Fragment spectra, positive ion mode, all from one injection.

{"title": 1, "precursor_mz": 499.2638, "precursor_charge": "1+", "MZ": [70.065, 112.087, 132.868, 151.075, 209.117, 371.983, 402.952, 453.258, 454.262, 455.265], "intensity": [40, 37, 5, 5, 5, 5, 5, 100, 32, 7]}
Level 4: C26H32F2N6O2 | [M+H]+. Observed at 3.8 min.
Assigned peaks: 70.065 = C4H8N+ | 112.087 = C5H10N3+ | 453.258 = C25H31F2N6+ loss of CH2O2

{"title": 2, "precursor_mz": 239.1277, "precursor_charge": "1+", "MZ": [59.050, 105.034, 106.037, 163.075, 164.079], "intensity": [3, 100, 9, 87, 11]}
C13H19O4+; most likely C13H18O4 as [M+H]+. No structure assigned. Likely class: Benzene and substituted derivatives. (p = 0.96). Observed at 3.7 min.
Assigned peaks: 105.034 = C7H5O+ | 163.075 = C10H11O2+ loss of C3H8O2

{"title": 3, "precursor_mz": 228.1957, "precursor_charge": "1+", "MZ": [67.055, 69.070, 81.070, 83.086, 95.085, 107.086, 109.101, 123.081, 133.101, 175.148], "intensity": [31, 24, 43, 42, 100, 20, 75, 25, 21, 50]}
The ion is C13H26NO2+. Likely class: Fatty Acyls. (p = 1.00). Observed at 4.0 min.
Assigned peaks: 67.055 = C5H7+ | 69.070 = C5H9+ | 81.070 = C6H9+ | 83.086 = C6H11+ | 95.085 = C7H11+ | 107.086 = C8H11+ | 109.101 = C8H13+ | 123.081 = C8H11O+ | 133.101 = C10H13+ loss of C3H13NO2 | 175.148 = C13H19+ loss of 2 H2O + NH3

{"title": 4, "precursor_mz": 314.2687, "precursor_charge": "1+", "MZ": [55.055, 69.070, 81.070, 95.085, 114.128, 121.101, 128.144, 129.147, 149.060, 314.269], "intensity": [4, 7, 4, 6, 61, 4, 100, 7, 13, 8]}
The ion is C18H36NO3+. (p = 0.93). Observed at 3.8 min.
Assigned peaks: 69.070 = C5H9+ | 95.085 = C7H11+ | 114.128 = C7H16N+ | 121.101 = C9H13+ | 128.144 = C8H18N+ | 314.269 = C18H36NO3+ (precursor)

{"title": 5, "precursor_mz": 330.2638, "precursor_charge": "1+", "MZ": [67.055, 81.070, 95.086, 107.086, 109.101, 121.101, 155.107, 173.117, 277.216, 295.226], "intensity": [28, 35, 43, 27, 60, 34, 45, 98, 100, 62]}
The ion is C18H36NO4+. (p = 1.00). Observed at 3.9 min.
Assigned peaks: 67.055 = C5H7+ | 81.070 = C6H9+ | 95.086 = C7H11+ | 107.086 = C8H11+ | 109.101 = C8H13+ | 121.101 = C9H13+ | 155.107 = C9H15O2+ | 173.117 = C9H17O3+ | 277.216 = C18H29O2+ loss of 2 H2O + NH3 | 295.226 = C18H31O3+ loss of H2O + NH3
